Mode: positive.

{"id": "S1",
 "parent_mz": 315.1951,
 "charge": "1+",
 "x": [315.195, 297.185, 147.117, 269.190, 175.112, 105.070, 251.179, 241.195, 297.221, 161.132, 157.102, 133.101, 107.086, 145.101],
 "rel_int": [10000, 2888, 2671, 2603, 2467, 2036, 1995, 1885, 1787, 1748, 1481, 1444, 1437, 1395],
 "ion": ["C20H27O3+ precursor", "C20H25O2+ (loss of H2O)", "C11H15+", "C19H25O+ (loss of CH2O2)", "", "C8H9+", "C19H23+ (loss of CH2O2 + H2O)", "", "", "C12H17+", "C12H13+", "C10H13+", "C8H11+", "C11H13+"]}
-> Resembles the [M+H-H2O]+ spectrum of a known compound (C=C1CCC2C(C)(C(=O)O)CCCC2(C)C1CCC(=CCO)CO, m/z 319.2268); the precursor differs by -H4. Ion formula C20H27O3+. The scaffold is a hypothesis. It comes off at 4.0 min.

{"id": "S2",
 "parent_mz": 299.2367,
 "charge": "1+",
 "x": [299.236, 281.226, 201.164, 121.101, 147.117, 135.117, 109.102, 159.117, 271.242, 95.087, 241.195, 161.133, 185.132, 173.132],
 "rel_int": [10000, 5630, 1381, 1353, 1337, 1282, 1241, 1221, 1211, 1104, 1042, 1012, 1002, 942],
 "ion": ["C21H31O+ precursor", "C21H29+ (loss of H2O)", "C15H21+ (loss of C6H10O)", "C9H13+", "C11H15+", "C10H15+", "C8H13+", "C12H15+", "", "", "C18H25+ (loss of C3H6O)", "C12H17+", "C14H17+", "C13H17+"]}
-> pregnenolone, C21H32O2, [M+H-H2O]+, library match (level 2). SMILES CC12CCC(O)CC1=CCC1C2CCC2(C)C(C(C)=O)CCC12. It comes off at 4.0 min.

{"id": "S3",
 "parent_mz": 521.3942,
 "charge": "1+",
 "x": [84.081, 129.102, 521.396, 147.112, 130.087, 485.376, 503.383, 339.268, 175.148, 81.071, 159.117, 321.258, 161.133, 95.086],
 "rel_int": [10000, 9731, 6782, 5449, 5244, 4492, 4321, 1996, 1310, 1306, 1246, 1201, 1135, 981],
 "ion": ["C5H10N+", "C6H13N2O+", "C30H53N2O5+ precursor", "C6H15N2O2+", "C6H12NO2+", "C30H49N2O3+ (loss of 2 H2O)", "", "", "C13H19+", "C6H9+", "C12H15+", "", "C12H17+", "C7H11+"]}
-> Likely formula C30H52N2O5 ([M+H]+, ion C30H53N2O5+). Likely class: Steroids and steroid derivatives. Confidence 0.97. It comes off at 4.0 min.

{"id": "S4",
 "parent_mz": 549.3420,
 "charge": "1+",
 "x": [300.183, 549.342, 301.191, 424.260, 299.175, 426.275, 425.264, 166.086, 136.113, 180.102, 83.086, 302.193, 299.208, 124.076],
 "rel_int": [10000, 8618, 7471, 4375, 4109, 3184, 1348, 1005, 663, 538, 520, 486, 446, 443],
 "ion": ["C18H24N2O2+•", "C32H45N4O4+ precursor", "C18H25N2O2+", "C25H34N3O3+", "C18H23N2O2+", "C25H36N3O3+", "", "C9H12NO2+", "C9H14N+", "C10H14NO2+", "C6H11+", "", "C14H27N4O3+", "C7H10NO+"]}
-> Likely formula C32H44N4O4 ([M+H]+, ion C32H45N4O4+). Confidence 0.94. It comes off at 4.3 min.

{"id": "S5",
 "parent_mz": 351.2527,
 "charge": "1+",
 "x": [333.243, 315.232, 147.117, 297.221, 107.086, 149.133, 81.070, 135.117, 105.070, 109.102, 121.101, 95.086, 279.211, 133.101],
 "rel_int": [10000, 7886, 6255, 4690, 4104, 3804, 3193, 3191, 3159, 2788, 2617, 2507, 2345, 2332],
 "ion": ["C21H33O3+ (loss of H2O)", "C21H31O2+ (loss of 2 H2O)", "C11H15+", "C21H29O+ (loss of 3 H2O)", "C8H11+", "C11H17+", "C6H9+", "C10H15+", "C8H9+", "C8H13+", "C9H13+", "C7H11+", "C21H27+ (loss of H8O4)", "C10H13+"]}
-> Level 3: related to the [M+H]+ ion of Alfaxalone, CC(=O)C1CCC2C3CCC4CC(O)CCC4(C)C3C(=O)CC12C, with +H2O (+18.0106 Da). Ion formula C21H35O4+. Likely change: water added: a hydrated form, or a less dehydrated ion of the same compound. The link is tentative. It comes off at 4.3 min.

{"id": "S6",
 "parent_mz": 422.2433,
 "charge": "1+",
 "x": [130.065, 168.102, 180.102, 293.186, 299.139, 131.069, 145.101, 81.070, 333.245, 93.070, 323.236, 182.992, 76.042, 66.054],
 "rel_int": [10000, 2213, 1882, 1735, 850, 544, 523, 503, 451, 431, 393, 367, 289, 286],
 "ion": ["C9H8N+", "C9H14NO2+", "C10H14NO2+", "C16H25N2O3+", "C17H19N2O3+", "", "C11H13+", "C6H9+", "", "C7H9+", "", "", "", ""]}
-> Likely formula C25H31N3O3 ([M+H]+, ion C25H32N3O3+). Confidence 0.87. It comes off at 4.9 min.

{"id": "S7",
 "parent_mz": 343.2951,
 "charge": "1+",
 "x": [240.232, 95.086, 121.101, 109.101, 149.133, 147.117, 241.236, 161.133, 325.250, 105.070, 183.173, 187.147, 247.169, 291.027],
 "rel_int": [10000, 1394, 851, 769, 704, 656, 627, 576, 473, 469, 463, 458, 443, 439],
 "ion": ["C15H30NO+", "C7H11+", "C9H13+", "C8H13+", "C11H17+", "C11H15+", "", "C12H17+", "", "C8H9+", "", "C14H19+", "", ""]}
-> The ion is C19H39N2O3+. Confidence 1.00. It comes off at 4.9 min.

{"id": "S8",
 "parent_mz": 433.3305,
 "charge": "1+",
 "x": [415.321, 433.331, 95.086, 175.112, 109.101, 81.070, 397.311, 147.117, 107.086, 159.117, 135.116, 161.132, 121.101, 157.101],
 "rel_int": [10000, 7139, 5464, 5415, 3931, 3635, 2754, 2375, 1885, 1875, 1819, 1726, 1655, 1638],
 "ion": ["C27H43O3+ (loss of H2O)", "C27H45O4+ precursor", "C7H11+", "C12H15O+", "C8H13+", "C6H9+", "C27H41O2+ (loss of 2 H2O)", "C11H15+", "C8H11+", "C12H15+", "C10H15+", "C12H17+", "C9H13+", "C12H13+"]}
-> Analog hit: a known compound | CC(CCC(=O)O)C1CCC2C3CC(=O)C4CC(O)CCC4(C)C3CCC12C | [M+H]+ | delta +42.0470 | +C3H6. Likely C27H44O4, observed as [M+H]+. The scaffold is a hypothesis. It comes off at 5.0 min.

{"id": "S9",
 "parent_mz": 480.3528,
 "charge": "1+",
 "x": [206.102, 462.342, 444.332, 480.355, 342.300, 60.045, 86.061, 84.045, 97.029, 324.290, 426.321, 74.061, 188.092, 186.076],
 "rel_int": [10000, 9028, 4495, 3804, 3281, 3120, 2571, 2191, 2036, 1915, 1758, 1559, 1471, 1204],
 "ion": ["C8H16NO5+", "", "C24H46NO6+ (loss of 2 H2O)", "C24H50NO8+ precursor", "C20H40NO3+", "C2H6NO+", "C4H8NO+", "C4H6NO+", "C5H5O2+", "", "C24H44NO5+ (loss of 3 H2O)", "C3H8NO+", "C8H14NO4+", "C8H12NO4+"]}
-> Likely formula C24H49NO8 ([M+H]+, ion C24H50NO8+). Confidence 0.96. It comes off at 5.5 min.

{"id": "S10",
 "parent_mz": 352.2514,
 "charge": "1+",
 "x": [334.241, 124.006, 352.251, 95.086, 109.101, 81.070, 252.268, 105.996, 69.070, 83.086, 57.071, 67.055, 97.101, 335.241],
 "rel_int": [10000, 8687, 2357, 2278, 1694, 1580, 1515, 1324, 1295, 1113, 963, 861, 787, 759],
 "ion": ["C17H36NO3S+ (loss of H2O)", "C2H6NO3S+", "C17H38NO4S+ precursor", "C7H11+", "C8H13+", "C6H9+", "C17H34N+ (loss of H4O4S)", "C2H4NO2S+", "C5H9+", "C6H11+", "C4H9+", "C5H7+", "C7H13+", ""]}
-> Likely formula C17H37NO4S ([M+H]+, ion C17H38NO4S+). Confidence 0.97. It comes off at 5.7 min.
Structure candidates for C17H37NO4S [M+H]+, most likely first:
- Capnine, CC(C)CCCCCCCCCCCC(O)C(N)CS(=O)(=O)O, p=30%
- CCCCCCCCCCCCCCC(O)C(N)CS(=O)(=O)O (in silico), p=8%
- something else, p=62%

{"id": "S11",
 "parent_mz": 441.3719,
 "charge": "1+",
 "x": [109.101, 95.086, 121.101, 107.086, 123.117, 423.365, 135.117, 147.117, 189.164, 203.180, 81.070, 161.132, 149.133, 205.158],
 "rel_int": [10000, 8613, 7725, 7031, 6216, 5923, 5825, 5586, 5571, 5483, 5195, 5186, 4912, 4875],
 "ion": ["C8H13+", "C7H11+", "C9H13+", "C8H11+", "C9H15+", "", "C10H15+", "C11H15+", "C14H21+", "C15H23+", "C6H9+", "C12H17+", "C11H17+", ""]}
-> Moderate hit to 22-Hydoxy-2-hopen-1-one, CC(C)(O)C1CCC2(C)C1CCC1(C)C2CCC2C3(C)C(=O)C=CC(C)(C)C3CCC21C; C30H48O2 as [M+H]+. The formula is firmer than the structure. It comes off at 5.9 min.

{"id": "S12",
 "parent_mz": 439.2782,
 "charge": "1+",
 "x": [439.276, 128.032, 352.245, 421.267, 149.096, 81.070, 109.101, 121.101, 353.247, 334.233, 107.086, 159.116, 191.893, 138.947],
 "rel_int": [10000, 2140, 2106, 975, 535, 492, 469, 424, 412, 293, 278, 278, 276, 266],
 "ion": ["C21H40N2NaO6+ precursor", "C3H7NNaO3+", "", "C21H38N2NaO5+ (loss of H2O)", "C10H13O+", "C6H9+", "C8H13+", "C9H13+", "", "", "C8H11+", "C12H15+", "", ""]}
-> Likely formula C21H40N2O6 ([M+Na]+, ion C21H40N2NaO6+). Likely class: Carboxylic acids and derivatives. Confidence 0.93. It comes off at 6.0 min.
Structure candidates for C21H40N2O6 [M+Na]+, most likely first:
- CCCCCCCCCCCCCC(O)CC(=O)NCC(=O)NC(CO)C(=O)O (in silico), p=9%
- CC(C)CCCCCCCCCCC(O)CC(=O)NCC(=O)NC(CO)C(=O)O (in silico), p=7%
- something else, p=84%

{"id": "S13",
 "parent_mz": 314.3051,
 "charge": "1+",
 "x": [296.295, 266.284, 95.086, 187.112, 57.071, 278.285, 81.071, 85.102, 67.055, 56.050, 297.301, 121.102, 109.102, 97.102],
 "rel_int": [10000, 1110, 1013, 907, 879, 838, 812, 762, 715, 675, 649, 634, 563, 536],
 "ion": ["C19H38NO+ (loss of H2O)", "", "C7H11+", "", "C4H9+", "C19H36N+ (loss of 2 H2O)", "C6H9+", "C6H13+", "C5H7+", "C3H6N+", "", "C9H13+", "C8H13+", "C7H13+"]}
-> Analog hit: 1-(hydroxyamino)pentadecan-2-ol | CCCCCCCCCCCCCC(O)CNO | [M+H]+ | delta +54.0470 | +C4H6. Formula C19H39NO2, [M+H]+. The formula is firmer than the structure. It comes off at 6.1 min.

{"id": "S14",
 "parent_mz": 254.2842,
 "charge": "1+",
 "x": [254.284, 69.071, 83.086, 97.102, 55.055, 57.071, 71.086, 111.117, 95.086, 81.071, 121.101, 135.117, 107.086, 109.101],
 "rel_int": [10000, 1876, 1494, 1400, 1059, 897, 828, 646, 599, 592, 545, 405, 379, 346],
 "ion": ["C17H36N+ precursor", "C5H9+", "C6H11+", "C7H13+", "C4H7+", "C4H9+", "C5H11+", "C8H15+", "C7H11+", "C6H9+", "", "", "", "C8H13+"]}
-> The ion is C17H36N+. Confidence 1.00. It comes off at 6.2 min.

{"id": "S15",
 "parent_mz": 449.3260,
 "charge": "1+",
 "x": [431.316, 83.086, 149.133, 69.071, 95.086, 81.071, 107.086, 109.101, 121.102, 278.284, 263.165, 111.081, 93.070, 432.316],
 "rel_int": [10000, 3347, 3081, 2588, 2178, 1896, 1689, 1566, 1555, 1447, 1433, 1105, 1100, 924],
 "ion": ["C27H43O4+ (loss of H2O)", "C6H11+", "C11H17+", "C5H9+", "C7H11+", "C6H9+", "C8H11+", "C8H13+", "C9H13+", "", "C16H23O3+", "C7H11O+", "C7H9+", ""]}
-> The ion is C27H45O5+. Confidence 0.94. It comes off at 6.2 min.

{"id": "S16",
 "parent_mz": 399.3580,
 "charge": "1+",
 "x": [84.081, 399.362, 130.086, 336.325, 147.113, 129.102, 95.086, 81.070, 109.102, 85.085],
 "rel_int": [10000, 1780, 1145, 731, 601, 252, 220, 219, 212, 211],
 "ion": ["C5H10N+", "C23H47N2O3+ precursor", "C6H12NO2+", "", "C6H15N2O2+", "", "", "", "", ""]}
-> [M+H]+ of C23H46N2O3: 5-amino-2-(octadecanoylamino)pentanoic acid, CCCCCCCCCCCCCCCCCC(=O)NC(CCCN)C(=O)O, or an isomer much like it. Likely class: Carboxylic acids and derivatives. Confidence 0.91. It comes off at 6.3 min.

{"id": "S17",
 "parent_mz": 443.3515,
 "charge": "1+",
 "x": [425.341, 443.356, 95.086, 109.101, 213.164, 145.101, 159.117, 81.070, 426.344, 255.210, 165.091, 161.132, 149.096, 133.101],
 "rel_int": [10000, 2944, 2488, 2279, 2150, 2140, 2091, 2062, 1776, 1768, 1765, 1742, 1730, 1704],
 "ion": ["C29H45O2+ (loss of H2O)", "C29H47O3+ precursor", "C7H11+", "C8H13+", "C16H21+", "C11H13+", "C12H15+", "C6H9+", "", "", "C10H13O2+", "C12H17+", "", "C10H13+"]}
-> Level 3: related to the [M+H-H2O]+ ion of 7alpha-Hydroxycholesterol, CC(C)CCCC(C)C1CCC2C3C(O)C=C4CC(O)CCC4(C)C3CCC12C, with +C2H2O2 (+58.0055 Da). Ion formula C29H47O3+. The scaffold is a hypothesis. It comes off at 6.4 min.

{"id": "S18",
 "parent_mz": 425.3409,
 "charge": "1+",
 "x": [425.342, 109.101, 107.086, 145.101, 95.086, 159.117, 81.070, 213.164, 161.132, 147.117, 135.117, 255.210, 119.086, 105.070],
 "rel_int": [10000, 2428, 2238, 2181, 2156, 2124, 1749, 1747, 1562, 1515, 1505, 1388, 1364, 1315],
 "ion": ["C29H45O2+ precursor", "C8H13+", "C8H11+", "C11H13+", "C7H11+", "C12H15+", "C6H9+", "C16H21+", "C12H17+", "C11H15+", "C10H15+", "C19H27+", "C9H11+", "C8H9+"]}
-> The ion is C29H45O2+. Confidence 0.99. Co-elutes with S17, which gives this ion as a fragment: possibly formed in the source. It comes off at 6.5 min.

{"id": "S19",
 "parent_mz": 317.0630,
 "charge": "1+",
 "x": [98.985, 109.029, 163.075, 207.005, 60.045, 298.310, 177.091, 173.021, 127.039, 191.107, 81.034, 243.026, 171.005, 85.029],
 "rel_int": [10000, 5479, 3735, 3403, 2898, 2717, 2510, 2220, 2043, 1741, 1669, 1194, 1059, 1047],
 "ion": ["H4O4P+", "C6H5O2+", "", "C6H8O6P+", "", "", "", "C3H10O6P+", "C6H7O3+", "", "C5H5O+", "C6H12O8P+ (loss of C3H6O2)", "C3H8O6P+", "C4H5O2+"]}
-> The ion is C9H18O10P+. Confidence 1.00. It comes off at 6.5 min.

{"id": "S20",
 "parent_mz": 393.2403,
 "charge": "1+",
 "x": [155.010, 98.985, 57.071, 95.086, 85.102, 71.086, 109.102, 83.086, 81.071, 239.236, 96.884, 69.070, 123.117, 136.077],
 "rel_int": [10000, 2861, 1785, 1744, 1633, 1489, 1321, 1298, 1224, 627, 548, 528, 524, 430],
 "ion": ["C3H8O5P+", "H4O4P+", "C4H9+", "C7H11+", "C6H13+", "C5H11+", "C8H13+", "C6H11+", "C6H9+", "C16H31O+", "", "C5H9+", "C9H15+", ""]}
-> The ion is C19H38O6P+. Likely class: Glycerophospholipids. Confidence 1.00. It comes off at 6.7 min.
Structure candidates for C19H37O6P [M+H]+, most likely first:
- CPA(16:0/0:0), CCCCCCCCCCCCCCCC(=O)OCC1COP(=O)(O)O1, p=30%
- something else, p=70%

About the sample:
Organism or sample type: Rattus norvegicus
MS platform: Q Exactive
Study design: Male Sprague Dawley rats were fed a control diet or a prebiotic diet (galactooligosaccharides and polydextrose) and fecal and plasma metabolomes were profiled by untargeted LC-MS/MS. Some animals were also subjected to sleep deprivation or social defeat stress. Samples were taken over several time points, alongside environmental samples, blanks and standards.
Sample metadata: material: feces; sleep: ad libitum; latitude and longitude as deposited: 42.06 N, 87.67 W; time: time point 3; method: C18 reverse phase, positive mode, Q Exactive; strain: Sprague Dawley; extract: methanol-water methanol-water (1:1); treatment: prebiotic diet (GOS and polydextrose)
Project: ONR Primary - Stool and Plasma
Keywords: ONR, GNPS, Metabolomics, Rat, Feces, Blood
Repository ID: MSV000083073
